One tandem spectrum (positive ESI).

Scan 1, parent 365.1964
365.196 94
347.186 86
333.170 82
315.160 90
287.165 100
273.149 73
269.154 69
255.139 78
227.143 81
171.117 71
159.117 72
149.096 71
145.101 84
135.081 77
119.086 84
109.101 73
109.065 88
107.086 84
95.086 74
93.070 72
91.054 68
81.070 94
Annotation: The ion is C20H29O6+. (p = 1.00). Observed at 540 s.

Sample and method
Source given for the study: environmental samples
MS platform: Q Exactive
Preparation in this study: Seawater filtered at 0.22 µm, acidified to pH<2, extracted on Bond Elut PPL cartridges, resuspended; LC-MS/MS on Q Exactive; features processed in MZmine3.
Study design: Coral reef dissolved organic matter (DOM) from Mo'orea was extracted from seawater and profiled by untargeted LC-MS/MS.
Method: Q Exactive LC-MS/MS, PPL extract
Setting: coral reef, Mo'orea
Material: seawater DOM (PPL extract)
Study: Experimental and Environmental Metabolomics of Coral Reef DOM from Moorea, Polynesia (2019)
